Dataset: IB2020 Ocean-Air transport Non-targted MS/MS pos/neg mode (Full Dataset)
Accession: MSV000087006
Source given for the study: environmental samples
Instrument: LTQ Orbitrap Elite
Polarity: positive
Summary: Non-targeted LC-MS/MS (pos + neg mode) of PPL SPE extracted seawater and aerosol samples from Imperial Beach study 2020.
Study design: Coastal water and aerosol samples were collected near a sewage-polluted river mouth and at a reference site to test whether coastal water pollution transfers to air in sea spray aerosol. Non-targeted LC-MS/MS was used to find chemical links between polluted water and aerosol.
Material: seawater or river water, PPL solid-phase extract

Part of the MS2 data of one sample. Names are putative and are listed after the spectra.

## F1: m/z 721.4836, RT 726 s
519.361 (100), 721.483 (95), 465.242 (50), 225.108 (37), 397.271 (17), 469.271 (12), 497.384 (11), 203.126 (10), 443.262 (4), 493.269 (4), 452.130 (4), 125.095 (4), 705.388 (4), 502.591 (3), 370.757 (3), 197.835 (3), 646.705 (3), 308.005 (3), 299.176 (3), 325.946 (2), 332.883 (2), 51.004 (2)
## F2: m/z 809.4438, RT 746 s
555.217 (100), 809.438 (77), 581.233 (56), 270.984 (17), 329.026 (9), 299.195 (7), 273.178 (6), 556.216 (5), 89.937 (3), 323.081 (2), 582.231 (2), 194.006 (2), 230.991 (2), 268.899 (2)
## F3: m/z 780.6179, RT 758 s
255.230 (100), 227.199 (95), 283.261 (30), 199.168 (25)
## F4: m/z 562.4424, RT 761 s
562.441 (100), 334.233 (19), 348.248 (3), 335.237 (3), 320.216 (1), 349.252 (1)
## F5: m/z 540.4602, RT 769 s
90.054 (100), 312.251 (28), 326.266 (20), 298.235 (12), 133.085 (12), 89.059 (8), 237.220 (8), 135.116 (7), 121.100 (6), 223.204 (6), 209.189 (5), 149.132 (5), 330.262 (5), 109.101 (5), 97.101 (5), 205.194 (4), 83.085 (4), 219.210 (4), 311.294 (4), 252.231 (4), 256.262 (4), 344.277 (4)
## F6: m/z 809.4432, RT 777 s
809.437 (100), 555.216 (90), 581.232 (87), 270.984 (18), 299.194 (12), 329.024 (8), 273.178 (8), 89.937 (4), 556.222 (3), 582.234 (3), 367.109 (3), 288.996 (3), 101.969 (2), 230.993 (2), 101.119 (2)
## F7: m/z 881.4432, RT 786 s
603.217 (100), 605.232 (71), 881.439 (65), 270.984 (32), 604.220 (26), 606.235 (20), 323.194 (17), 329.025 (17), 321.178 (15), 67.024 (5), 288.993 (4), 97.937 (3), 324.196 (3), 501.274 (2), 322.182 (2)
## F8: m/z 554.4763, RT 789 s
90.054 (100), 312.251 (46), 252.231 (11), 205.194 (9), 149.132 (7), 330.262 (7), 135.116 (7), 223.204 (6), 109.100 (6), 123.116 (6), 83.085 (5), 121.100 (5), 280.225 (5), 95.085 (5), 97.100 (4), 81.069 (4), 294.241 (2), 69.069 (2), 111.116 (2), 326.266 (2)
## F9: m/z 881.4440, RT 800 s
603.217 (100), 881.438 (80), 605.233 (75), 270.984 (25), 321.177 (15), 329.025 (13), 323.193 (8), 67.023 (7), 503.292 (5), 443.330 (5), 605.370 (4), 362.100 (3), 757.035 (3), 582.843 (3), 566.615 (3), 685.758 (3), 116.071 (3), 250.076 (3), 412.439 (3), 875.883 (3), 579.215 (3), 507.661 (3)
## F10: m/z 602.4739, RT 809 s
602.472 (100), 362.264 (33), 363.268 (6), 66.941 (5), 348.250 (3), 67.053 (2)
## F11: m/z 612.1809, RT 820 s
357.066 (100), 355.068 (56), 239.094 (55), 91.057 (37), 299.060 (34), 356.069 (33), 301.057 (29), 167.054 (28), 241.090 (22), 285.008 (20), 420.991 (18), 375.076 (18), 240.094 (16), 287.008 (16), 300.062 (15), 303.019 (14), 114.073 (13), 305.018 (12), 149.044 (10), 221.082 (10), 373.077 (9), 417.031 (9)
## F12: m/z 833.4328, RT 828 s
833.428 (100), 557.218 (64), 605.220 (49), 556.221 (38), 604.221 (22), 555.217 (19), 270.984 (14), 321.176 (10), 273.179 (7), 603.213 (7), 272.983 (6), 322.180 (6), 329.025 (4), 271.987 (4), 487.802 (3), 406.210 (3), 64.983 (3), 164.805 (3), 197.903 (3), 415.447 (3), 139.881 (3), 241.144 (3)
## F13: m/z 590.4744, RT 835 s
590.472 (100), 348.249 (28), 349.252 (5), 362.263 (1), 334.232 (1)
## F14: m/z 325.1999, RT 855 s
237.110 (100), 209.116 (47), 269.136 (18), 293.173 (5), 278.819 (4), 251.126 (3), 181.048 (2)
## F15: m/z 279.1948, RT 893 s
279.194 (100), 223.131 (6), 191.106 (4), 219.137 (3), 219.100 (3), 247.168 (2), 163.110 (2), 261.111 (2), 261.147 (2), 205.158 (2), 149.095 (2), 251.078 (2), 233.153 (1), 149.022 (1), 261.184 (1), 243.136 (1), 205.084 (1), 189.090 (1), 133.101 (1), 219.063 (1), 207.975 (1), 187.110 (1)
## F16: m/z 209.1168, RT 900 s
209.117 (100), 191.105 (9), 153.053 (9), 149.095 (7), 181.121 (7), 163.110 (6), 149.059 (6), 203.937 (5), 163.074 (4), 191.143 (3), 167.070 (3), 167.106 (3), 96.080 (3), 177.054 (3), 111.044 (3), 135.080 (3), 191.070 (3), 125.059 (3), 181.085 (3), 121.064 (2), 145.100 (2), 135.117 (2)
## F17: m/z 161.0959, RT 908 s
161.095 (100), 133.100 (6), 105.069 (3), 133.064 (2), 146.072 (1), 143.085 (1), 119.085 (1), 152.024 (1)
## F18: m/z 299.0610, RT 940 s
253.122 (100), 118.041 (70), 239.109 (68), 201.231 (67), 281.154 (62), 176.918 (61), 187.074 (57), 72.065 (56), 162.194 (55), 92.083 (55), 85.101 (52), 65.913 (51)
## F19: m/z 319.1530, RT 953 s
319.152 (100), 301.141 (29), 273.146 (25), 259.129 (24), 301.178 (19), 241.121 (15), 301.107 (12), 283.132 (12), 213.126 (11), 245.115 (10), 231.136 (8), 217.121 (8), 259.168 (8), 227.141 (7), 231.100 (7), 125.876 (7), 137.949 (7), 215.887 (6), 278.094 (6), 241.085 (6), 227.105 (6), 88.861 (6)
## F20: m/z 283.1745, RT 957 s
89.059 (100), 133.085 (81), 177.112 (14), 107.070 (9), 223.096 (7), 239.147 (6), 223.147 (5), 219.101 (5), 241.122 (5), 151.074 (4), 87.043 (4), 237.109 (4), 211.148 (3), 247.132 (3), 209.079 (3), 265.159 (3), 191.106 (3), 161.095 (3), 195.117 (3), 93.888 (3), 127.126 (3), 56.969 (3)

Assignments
F1 (721.4836): C39H70NaO10+; most likely C39H70O10 as [M+Na]+. No structure assigned. Class: Glycerolipids. (p = 0.95).
Structure candidates for C39H70O10 [M+Na]+, most likely first: CCCCCCCCCCCCCCCC(=O)OCC(COC(=O)CCCCCCCC(=O)OC)OC(=O)CCCCCCCC(=O)OC (in silico) (16%); CCCCCCCCCCCCCCCC(=O)OC(COC(=O)CCCCCCCC(=O)OC)COC(=O)CCCCCCCC(=O)OC (in silico) (5%); not listed (79%)
Peak assignments: 721.483 C39H70NaO10+ (precursor); 519.361 C29H52NaO6+; 465.242 C23H38NaO8+; 443.262 C23H39O8+; 225.108 C10H18NaO4+; 203.126 C10H19O4+
F2 (809.4438): Not annotated.
F3 (780.6179): C42H86NO11+; most likely C42H82O11 as [M+NH4]+. No structure assigned. Class: Glycerolipids.
Structure candidates for C42H82O11 [M+NH4]+, most likely first: CCCCCCCCCCCCCC(=O)OCCOCCOCCOCCOCCOCCOCCOCCOC(=O)CCCCCCCCCCC (in silico) (21%); not listed (79%)
Peak assignments: 283.261 C18H35O2+; 255.230 C16H31O2+; 227.199 C14H27O2+; 199.168 C12H23O2+
F4 (562.4424): C32H61NNaO5+; most likely C32H61NO5 as [M+Na]+. No structure assigned. Class: Carboxylic acids and derivatives.
Structure candidates for C32H61NO5 [M+Na]+, most likely first: 2-(8-tetradecanoyloxyhexadecanoylamino)acetic acid, CCCCCCCCCCCCCC(=O)OC(CCCCCCCC)CCCCCCC(=O)NCC(=O)O (14%); CC(C)CCCCCCCCCCC(=O)OC(CCCCCCCCCCC(C)C)CC(=O)NCC(=O)O (7%); CCCCCCCCCCCCCC(=O)OC(CCCCCCCCCCCCC)CC(=O)NCC(=O)O (in silico) (6%); not listed (73%)
Peak assignments: 562.441 C32H61NNaO5+ (precursor); 348.248 C19H35NNaO3+; 334.233 C18H33NNaO3+
F5 (540.4602): Composition C32H62NO5+; not identified further. Class: Carboxylic acids and derivatives. (p = 1.00).
Peak assignments: 330.262 C18H36NO4+; 326.266 C19H36NO3+; 312.251 C18H34NO3+; 298.235 C17H32NO3+; 237.220 C16H29O+; 223.204 C15H27O+; 219.210 C16H27+; 209.189 C14H25O+; 205.194 C15H25+; 149.132 C11H17+; 135.116 C10H15+; 121.100 C9H13+; 109.101 C8H13+; 97.101 C7H13+; 90.054 C3H8NO2+; 83.085 C6H11+
F6 (809.4432): Unassigned.
F7 (881.4432): Not annotated.
F8 (554.4763): Composition C33H64NO5+; not identified further. Class: Carboxylic acids and derivatives. (p = 1.00).
Peak assignments: 330.262 C18H36NO4+; 312.251 C18H34NO3+; 280.225 C17H30NO2+; 252.231 C16H30NO+; 223.204 C15H27O+; 205.194 C15H25+; 149.132 C11H17+; 135.116 C10H15+; 123.116 C9H15+; 121.100 C9H13+; 109.100 C8H13+; 95.085 C7H11+; 90.054 C3H8NO2+; 83.085 C6H11+
F9 (881.4440): Unknown.
F10 (602.4739): C35H65NNaO5+; most likely C35H65NO5 as [M+Na]+. No structure assigned. Class: Carboxylic acids and derivatives. (p = 0.98).
Structure candidates for C35H65NO5 [M+Na]+, most likely first: COC(=O)CNC(=O)CC(CCCCCCCCCCCC(C)C)OC(=O)CCC=CCCCCCCCC(C)C (13%); 2-[9-[(Z)-pentadec-9-enoyl]oxyoctadecanoylamino]acetic acid, CCCCCC=CCCCCCCCC(=O)OC(CCCCCCCCC)CCCCCCCC(=O)NCC(=O)O (12%); CC(C)CCCCCCCC=CCCC(=O)OC(CCCCCCCCCCCCC(C)C)CC(=O)NCC(=O)O (in silico) (7%); not listed (68%)
Peak assignments: 602.472 C35H65NNaO5+ (precursor); 362.264 C20H37NNaO3+; 348.250 C19H35NNaO3+; 67.053 C5H7+
F11 (612.1809): No annotation.
F12 (833.4328): Not annotated.
F13 (590.4744): C34H65NNaO5+; most likely C34H65NO5 as [M+Na]+. No structure assigned. Class: Carboxylic acids and derivatives.
Structure candidates for C34H65NO5 [M+Na]+, most likely first: CC(C)CCCCCCCCCCCC(=O)OC(CCCCCCCCCCCC(C)C)CC(=O)NCC(=O)O (30%); NAGly 15:0/17:0, CCCCCCCCCCCCCCC(=O)OC(CCCCCCCC)CCCCCCCC(=O)NCC(=O)O (19%); CCCCCCCCCCCCCCC(CC(=O)NCC(=O)O)OC(=O)CCCCCCCCCCCC(C)C (6%); not listed (45%)
Peak assignments: 590.472 C34H65NNaO5+ (precursor); 362.263 C20H37NNaO3+; 348.249 C19H35NNaO3+
F14 (325.1999): Best ion formula, uncertain: C18H29O5+.
Peak assignments: 293.173 C17H25O4+ (loss of CH4O); 269.136 C14H21O5+ (loss of C4H8); 237.110 C13H17O4+ (loss of C5H12O); 209.116 C12H17O3+
F15 (279.1948): Composition C17H27O3+; not identified further. (p = 0.99).
Peak assignments: 279.194 C17H27O3+ (precursor); 261.184 C17H25O2+ (loss of H2O); 247.168 C16H23O2+ (loss of CH4O); 233.153 C15H21O2+ (loss of C2H6O); 223.131 C13H19O3+ (loss of C4H8); 219.137 C14H19O2+ (loss of C3H8O); 205.158 C14H21O+ (loss of C3H6O2); 191.106 C12H15O2+ (loss of C5H12O); 163.110 C11H15O+; 149.095 C10H13O+; 133.101 C10H13+
F16 (209.1168): Composition C12H17O3+; not identified further. (p = 1.00).
Peak assignments: 209.117 C12H17O3+ (precursor); 191.105 C12H15O2+ (loss of H2O); 181.121 C11H17O2+ (loss of CO); 181.085 C10H13O3+ (loss of C2H4); 167.106 C10H15O2+ (loss of C2H2O); 167.070 C9H11O3+ (loss of C3H6); 163.110 C11H15O+ (loss of CH2O2); 163.074 C10H11O2+ (loss of C2H6O); 153.053 C8H9O3+ (loss of C4H8); 149.095 C10H13O+ (loss of C2H4O2); 149.059 C9H9O2+ (loss of C3H8O); 145.100 C11H13+ (loss of CH2O2 + H2O); 135.117 C10H15+ (loss of C2H2O3); 135.080 C9H11O+ (loss of C3H6O2); 125.059 C7H9O2+ (loss of C5H8O); 121.064 C8H9O+ (loss of C4H8O2); 111.044 C6H7O2+ (loss of C6H10O)
F17 (161.0959): Composition C11H13O+; not identified further. May be an in-source fragment. (p = 1.00).
Peak assignments: 161.095 C11H13O+ (precursor); 146.072 C10H10O+•; 143.085 C11H11+ (loss of H2O); 133.100 C10H13+ (loss of CO); 133.064 C9H9O+ (loss of C2H4); 119.085 C9H11+ (loss of C2H2O); 105.069 C8H9+ (loss of C3H4O)
F18 (299.0610): Not annotated.
F19 (319.1530): Composition C18H23O5+; not identified further.
Peak assignments: 319.152 C18H23O5+ (precursor); 301.141 C18H21O4+ (loss of H2O); 283.132 C18H19O3+ (loss of 2 H2O); 273.146 C17H21O3+ (loss of CH2O2); 245.115 C15H17O3+ (loss of C3H6O2); 241.121 C16H17O2+ (loss of C2H6O3); 231.136 C15H19O2+ (loss of C3H4O3); 231.100 C14H15O3+ (loss of C4H8O2); 227.141 C16H19O+ (loss of C2H4O4); 227.105 C15H15O2+ (loss of C3H8O3); 217.121 C14H17O2+; 213.126 C15H17O+
F20 (283.1745): Neutral formula C12H26O7 ([M+H]+); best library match Hexaethylene glycol, SMILES OCCOCCOCCOCCOCCOCCO. (Organic oxygen compounds > Organooxygen compounds).
Peak assignments: 239.147 C10H23O6+ (loss of C2H4O); 177.112 C8H17O4+ (piece *CCOCCOCCOCCO); 133.085 C6H13O3+ (piece *CCOCCOCCO); 89.059 C4H9O2+ (piece *CCOCCO); 87.043 C4H7O2+
